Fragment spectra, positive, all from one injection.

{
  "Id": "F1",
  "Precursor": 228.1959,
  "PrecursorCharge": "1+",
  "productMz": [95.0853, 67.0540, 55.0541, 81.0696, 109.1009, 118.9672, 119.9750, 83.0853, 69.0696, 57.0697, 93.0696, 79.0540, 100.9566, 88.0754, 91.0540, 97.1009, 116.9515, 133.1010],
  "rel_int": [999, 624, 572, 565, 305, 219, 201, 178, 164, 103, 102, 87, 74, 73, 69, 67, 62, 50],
  "assignment": ["C7H11+", "C5H7+", "C4H7+", "C6H9+", "C8H13+", "", "", "C6H11+", "C5H9+", "C4H9+", "C7H9+", "C6H7+", "", "C4H10NO+", "C7H7+", "C7H13+", "", "C10H13+"]
}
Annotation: The ion is C13H26NO2+. Elutes at 15.2 min.

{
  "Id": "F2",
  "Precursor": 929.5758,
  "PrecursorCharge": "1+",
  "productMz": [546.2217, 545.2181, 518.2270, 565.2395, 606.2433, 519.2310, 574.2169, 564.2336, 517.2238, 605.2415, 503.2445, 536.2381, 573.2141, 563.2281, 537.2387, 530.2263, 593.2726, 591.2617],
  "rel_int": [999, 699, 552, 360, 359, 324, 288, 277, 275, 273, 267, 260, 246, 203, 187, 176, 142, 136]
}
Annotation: Unknown. Elutes at 16.6 min.

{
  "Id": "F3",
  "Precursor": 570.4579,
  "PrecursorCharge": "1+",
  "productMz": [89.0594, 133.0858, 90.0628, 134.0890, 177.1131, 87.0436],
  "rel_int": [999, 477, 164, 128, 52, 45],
  "assignment": ["C4H9O2+", "C6H13O3+", "", "", "", "C4H7O2+"]
}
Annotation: Ion C29H64NO9+, likely [M+NH4]+ of C29H60O9; structure open. Class: Organooxygen compounds. Elutes at 16.1 min.
Ranked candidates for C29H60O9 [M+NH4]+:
  CCCCCCCCCCCC(C)OCCOCCOCCOCCOCCOCCOCCOCCO 26%
  CCCCCCCCCCCCCOCCOCCOCCOCCOCCOCCOCCOCCO 14%
  CCCCCCCCCCC(CC)OCCOCCOCCOCCOCCOCCOCCOCCO (in silico) 4%
  CCCCCCC(CCCCCC)OCCOCCOCCOCCOCCOCCOCCOCCO (in silico) 3%
  not listed 53%

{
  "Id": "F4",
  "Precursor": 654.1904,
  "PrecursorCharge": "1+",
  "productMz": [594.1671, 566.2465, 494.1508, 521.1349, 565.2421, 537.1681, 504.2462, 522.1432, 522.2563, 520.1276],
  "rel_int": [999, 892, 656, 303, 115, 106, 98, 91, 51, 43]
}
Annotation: Unassigned. Elutes at 15.5 min.

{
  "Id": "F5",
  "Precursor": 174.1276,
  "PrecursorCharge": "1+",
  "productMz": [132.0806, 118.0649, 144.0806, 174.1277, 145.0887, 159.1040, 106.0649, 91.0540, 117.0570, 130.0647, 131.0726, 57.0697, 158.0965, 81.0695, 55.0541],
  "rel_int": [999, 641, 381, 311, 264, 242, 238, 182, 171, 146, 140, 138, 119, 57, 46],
  "assignment": ["C9H10N+", "C8H8N+", "C10H10N+", "C12H16N+ precursor", "C10H11N+•", "C11H13N+•", "C7H8N+", "C7H7+", "C8H7N+•", "C9H8N+", "C9H9N+•", "C4H9+", "C11H12N+", "", ""]
}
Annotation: [M+H]+ of 2,2,4-Trimethyl-1,2-dihydroquinoline (C12H15N); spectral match. CC1=CC(C)(C)Nc2ccccc21 No standard was run, so an isomer is possible. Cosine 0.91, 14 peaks. Elutes at 16.8 min.

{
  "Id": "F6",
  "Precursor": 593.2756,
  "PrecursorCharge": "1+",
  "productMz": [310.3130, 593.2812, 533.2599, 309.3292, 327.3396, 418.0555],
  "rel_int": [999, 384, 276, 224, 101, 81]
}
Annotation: Unknown. Elutes at 17.5 min.

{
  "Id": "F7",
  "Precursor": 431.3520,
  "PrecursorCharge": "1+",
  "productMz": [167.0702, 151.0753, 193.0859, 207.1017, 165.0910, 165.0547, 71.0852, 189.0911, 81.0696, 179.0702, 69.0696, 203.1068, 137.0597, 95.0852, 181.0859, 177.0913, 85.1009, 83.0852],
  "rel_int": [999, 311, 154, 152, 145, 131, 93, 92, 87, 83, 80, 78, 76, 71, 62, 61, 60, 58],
  "assignment": ["C9H11O3+", "C9H11O2+", "C11H13O3+", "C12H15O3+", "C10H13O2+", "C9H9O3+", "C5H11+", "C12H13O2+", "C6H9+", "C10H11O3+", "C5H9+", "C13H15O2+", "C8H9O2+", "C7H11+", "C10H13O3+", "C11H13O2+", "C6H13+", "C6H11+"]
}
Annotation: The ion is C28H47O3+. Elutes at 18.2 min.

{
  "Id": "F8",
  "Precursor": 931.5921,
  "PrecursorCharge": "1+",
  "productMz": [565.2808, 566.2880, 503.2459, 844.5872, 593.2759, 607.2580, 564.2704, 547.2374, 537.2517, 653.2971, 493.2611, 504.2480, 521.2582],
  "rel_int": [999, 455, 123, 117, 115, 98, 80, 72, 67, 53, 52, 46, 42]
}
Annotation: Unknown. Elutes at 17.9 min.

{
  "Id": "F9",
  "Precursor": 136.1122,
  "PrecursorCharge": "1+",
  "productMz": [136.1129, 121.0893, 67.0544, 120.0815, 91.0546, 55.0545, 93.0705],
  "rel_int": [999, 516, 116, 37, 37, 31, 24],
  "assignment": ["C9H14N+ precursor", "C8H11N+•", "C5H7+", "C8H10N+", "C7H7+", "C4H7+", "C7H9+"]
}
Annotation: The ion is C9H14N+. Elutes at 16.6 min.

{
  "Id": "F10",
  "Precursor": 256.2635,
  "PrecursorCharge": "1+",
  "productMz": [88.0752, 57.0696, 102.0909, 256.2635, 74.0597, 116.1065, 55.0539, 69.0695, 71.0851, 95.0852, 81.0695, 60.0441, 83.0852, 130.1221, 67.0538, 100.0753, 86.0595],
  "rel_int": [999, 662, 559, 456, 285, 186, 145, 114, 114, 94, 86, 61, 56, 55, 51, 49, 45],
  "assignment": ["C4H10NO+", "C4H9+", "C5H12NO+", "C16H34NO+ precursor", "C3H8NO+", "C6H14NO+", "C4H7+", "C5H9+", "C5H11+", "C7H11+", "C6H9+", "", "C6H11+", "C7H16NO+", "C5H7+", "C5H10NO+", "C4H8NO+"]
}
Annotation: Palmitamide, C16H33NO, [M+H]+, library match (level 2). SMILES CCCCCCCCCCCCCCCC(N)=O Branching and double-bond position are not determined by this spectrum. Elutes at 15.1 min.

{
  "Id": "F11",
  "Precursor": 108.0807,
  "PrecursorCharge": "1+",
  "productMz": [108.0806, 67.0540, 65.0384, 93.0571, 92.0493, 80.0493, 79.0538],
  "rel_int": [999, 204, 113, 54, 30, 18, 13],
  "assignment": ["C7H10N+ precursor", "C5H7+", "C5H5+", "C6H7N+•", "C6H6N+", "C5H6N+", "C6H7+"]
}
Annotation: The ion is C7H10N+. Class: Pyridines and derivatives. Elutes at 16.1 min.

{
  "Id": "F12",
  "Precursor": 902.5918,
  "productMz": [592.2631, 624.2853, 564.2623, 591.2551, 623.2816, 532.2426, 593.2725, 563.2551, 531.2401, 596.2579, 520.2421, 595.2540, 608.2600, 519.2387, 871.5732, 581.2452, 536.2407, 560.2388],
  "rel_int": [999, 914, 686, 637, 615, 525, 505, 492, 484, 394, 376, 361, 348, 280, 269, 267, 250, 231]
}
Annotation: Not annotated. Elutes at 17.5 min.

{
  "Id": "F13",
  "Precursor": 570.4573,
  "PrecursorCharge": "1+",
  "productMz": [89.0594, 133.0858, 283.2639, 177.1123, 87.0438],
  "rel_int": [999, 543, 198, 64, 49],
  "assignment": ["C4H9O2+", "C6H13O3+", "", "C8H17O4+", "C4H7O2+"]
}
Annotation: Ion C29H64NO9+, likely [M+NH4]+ of C29H60O9; structure open. Class: Organooxygen compounds. Elutes at 15.2 min.
Ranked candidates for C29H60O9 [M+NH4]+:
  CCCCCCCCCCCC(C)OCCOCCOCCOCCOCCOCCOCCOCCO 26%
  CCCCCCCCCCCCCOCCOCCOCCOCCOCCOCCOCCOCCO 14%
  CCCCCCCCCCC(CC)OCCOCCOCCOCCOCCOCCOCCOCCO (in silico) 4%
  CCCCCCC(CCCCCC)OCCOCCOCCOCCOCCOCCOCCOCCO (in silico) 3%
  not listed 53%

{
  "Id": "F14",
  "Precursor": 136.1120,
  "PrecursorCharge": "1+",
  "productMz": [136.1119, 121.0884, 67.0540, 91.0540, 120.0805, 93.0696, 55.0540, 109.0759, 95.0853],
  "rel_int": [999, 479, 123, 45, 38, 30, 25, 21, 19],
  "assignment": ["C9H14N+ precursor", "C8H11N+•", "C5H7+", "C7H7+", "C8H10N+", "C7H9+", "C4H7+", "", "C7H11+"]
}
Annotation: The ion is C9H14N+. Elutes at 18.2 min.

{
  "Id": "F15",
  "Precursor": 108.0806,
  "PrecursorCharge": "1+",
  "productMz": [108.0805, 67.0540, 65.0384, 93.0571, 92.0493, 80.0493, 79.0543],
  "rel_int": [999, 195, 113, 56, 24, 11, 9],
  "assignment": ["C7H10N+ precursor", "C5H7+", "C5H5+", "C6H7N+•", "C6H6N+", "C5H6N+", "C6H7+"]
}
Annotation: The ion is C7H10N+. Class: Pyridines and derivatives. Elutes at 17.2 min.

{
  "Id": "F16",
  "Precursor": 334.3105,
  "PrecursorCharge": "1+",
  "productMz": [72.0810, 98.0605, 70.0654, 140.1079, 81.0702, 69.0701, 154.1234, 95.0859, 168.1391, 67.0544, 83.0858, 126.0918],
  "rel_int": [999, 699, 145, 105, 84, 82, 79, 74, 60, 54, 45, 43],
  "assignment": ["C4H10N+", "C5H8NO+", "C4H8N+", "", "C6H9+", "C5H9+", "C9H16NO+", "C7H11+", "", "C5H7+", "C6H11+", "C7H12NO+"]
}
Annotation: The ion is C22H40NO+. Class: Pyrrolidines. Elutes at 15.6 min.

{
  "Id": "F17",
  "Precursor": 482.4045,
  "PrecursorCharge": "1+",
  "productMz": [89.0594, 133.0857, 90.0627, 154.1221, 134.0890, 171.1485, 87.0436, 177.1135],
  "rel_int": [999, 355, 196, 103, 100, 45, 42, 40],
  "assignment": ["", "", "", "C9H16NO+", "", "", "C4H7O2+", ""]
}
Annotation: Ion C25H56NO7+, likely [M+NH4]+ of C25H52O7; structure open. Class: Organooxygen compounds. Elutes at 18.2 min.
Ranked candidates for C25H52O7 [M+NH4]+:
  CCCCCCCCCCCCCOCCOCCOCCOCCOCCOCCO 34%
  not listed 66%

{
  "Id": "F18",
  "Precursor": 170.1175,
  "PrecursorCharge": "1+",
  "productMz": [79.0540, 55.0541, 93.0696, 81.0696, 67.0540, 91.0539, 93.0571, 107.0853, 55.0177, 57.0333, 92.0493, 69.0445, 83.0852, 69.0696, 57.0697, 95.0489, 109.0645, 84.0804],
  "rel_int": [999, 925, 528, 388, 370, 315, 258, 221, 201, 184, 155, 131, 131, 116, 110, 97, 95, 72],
  "assignment": ["C6H7+", "C4H7+", "C7H9+", "C6H9+", "C5H7+", "C7H7+", "C6H7N+•", "C8H11+", "C3H3O+", "C3H5O+", "C6H6N+", "", "C6H11+", "C5H9+", "C4H9+", "C6H7O+", "C7H9O+", "C5H10N+"]
}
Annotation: The ion is C9H16NO2+. Elutes at 14.8 min.
Ranked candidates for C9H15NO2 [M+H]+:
  azecane-2,10-dione, O=C1CCCCCCCC(=O)N1 10%
  not listed 90%

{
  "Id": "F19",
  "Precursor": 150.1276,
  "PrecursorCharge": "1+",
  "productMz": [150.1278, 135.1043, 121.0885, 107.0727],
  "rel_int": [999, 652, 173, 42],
  "assignment": ["C10H16N+ precursor", "C9H13N+•", "C8H11N+•", ""]
}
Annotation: The ion is C10H16N+. Elutes at 17.2 min.

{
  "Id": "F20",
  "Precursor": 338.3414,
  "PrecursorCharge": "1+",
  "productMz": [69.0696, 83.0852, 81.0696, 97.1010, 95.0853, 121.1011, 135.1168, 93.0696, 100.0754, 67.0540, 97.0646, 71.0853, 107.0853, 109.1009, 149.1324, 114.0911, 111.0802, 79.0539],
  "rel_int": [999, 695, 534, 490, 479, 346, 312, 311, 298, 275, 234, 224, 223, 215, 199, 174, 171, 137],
  "assignment": ["C5H9+", "C6H11+", "C6H9+", "C7H13+", "C7H11+", "C9H13+", "C10H15+", "C7H9+", "C5H10NO+", "C5H7+", "C6H9O+", "C5H11+", "C8H11+", "C8H13+", "C11H17+", "C6H12NO+", "C7H11O+", ""]
}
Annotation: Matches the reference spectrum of FA 22:1 amide: C22H43NO, ion [M+H]+. The chain is known only by its carbons and double bonds. Elutes at 15.5 min.

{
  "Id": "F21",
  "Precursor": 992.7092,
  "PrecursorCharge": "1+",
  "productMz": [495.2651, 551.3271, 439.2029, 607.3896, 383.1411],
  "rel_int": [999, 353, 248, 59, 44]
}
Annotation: Not annotated. Elutes at 17.9 min.

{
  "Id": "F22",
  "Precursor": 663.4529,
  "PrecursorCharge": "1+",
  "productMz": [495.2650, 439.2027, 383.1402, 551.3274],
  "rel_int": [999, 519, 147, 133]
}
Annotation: Unknown. Elutes at 17.9 min.

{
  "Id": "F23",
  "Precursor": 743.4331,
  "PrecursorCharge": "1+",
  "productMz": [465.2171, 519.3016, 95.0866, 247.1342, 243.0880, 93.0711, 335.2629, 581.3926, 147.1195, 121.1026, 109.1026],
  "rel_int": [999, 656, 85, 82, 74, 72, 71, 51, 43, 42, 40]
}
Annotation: Unassigned. Elutes at 14.8 min.

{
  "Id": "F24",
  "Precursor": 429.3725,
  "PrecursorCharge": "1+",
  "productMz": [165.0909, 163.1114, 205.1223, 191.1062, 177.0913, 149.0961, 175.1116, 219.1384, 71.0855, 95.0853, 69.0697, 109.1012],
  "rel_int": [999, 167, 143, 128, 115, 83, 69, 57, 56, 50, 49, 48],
  "assignment": ["C10H13O2+", "C11H15O+", "C13H17O2+", "C12H15O2+", "C11H13O2+", "C10H13O+", "C12H15O+", "C14H19O2+", "C5H11+", "C7H11+", "C5H9+", "C8H13+"]
}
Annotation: The ion is C29H49O2+. Elutes at 17.2 min.

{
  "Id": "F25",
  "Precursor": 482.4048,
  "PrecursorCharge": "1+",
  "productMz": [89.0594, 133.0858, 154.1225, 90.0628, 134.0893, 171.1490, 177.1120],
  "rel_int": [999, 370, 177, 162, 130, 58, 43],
  "assignment": ["", "", "C9H16NO+", "", "", "", ""]
}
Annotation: Ion C25H56NO7+, likely [M+NH4]+ of C25H52O7; structure open. Class: Organooxygen compounds. Elutes at 15.3 min.
Ranked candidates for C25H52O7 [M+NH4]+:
  CCCCCCCCCCCCCOCCOCCOCCOCCOCCOCCO 35%
  not listed 65%

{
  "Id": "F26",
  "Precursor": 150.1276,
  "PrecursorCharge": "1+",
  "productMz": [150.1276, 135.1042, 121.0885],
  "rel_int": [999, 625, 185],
  "assignment": ["C10H16N+ precursor", "C9H13N+•", "C8H11N+•"]
}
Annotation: The ion is C10H16N+. Elutes at 16.8 min.

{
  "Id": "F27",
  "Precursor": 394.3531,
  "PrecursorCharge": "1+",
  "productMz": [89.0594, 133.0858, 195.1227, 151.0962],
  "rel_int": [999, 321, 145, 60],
  "assignment": ["", "", "C8H19O5+", "C6H15O4+"]
}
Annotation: Ion C21H48NO5+, likely [M+NH4]+ of C21H44O5; structure open. Elutes at 15.7 min.
Ranked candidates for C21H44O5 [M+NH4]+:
  2-[2-[2-(2-tridecoxyethoxy)ethoxy]ethoxy]ethanol, CCCCCCCCCCCCCOCCOCCOCCOCCO 13%
  2-[2-[2-(2-tridecan-7-yloxyethoxy)ethoxy]ethoxy]ethanol, CCCCCCC(CCCCCC)OCCOCCOCCOCCO 6%
  CCCCCCCCCCCC(C)OCCOCCOCCOCCO (in silico) 4%
  not listed 77%

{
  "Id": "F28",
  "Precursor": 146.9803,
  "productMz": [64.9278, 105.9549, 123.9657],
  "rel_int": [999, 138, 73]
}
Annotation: Not annotated. Elutes at 15.8 min.

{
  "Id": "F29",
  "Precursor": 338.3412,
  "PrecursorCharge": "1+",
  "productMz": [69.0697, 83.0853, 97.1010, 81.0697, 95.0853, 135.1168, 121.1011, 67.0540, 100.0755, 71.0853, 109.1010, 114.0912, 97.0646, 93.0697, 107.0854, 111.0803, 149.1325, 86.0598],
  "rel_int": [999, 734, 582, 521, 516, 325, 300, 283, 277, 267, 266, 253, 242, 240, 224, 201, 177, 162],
  "assignment": ["C5H9+", "C6H11+", "C7H13+", "C6H9+", "C7H11+", "C10H15+", "C9H13+", "C5H7+", "C5H10NO+", "C5H11+", "C8H13+", "C6H12NO+", "C6H9O+", "C7H9+", "C8H11+", "C7H11O+", "C11H17+", "C4H8NO+"]
}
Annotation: [M+H]+ of FA 22:1 amide, C22H43NO; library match, given at the level the spectrum supports. The chain is known only by its carbons and double bonds. Class: fatty acid amide. Elutes at 16.8 min.

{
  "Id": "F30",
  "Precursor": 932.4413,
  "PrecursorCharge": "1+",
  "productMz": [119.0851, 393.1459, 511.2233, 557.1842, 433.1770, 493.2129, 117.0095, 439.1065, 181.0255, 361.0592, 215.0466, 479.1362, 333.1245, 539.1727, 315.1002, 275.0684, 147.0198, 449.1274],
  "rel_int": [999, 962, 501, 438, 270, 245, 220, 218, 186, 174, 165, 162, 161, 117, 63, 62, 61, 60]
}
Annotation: Not annotated. Elutes at 15.7 min.

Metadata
Organism: Piper
Acquired on: Orbitrap ID-X
Preparation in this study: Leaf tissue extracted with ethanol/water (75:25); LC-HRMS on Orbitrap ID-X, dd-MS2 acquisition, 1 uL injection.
Material: leaf
Method: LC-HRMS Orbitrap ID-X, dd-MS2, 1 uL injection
Extract: ethanol/water 75:25
Dataset: Piper Plants LC-HRMS Screening
Accession: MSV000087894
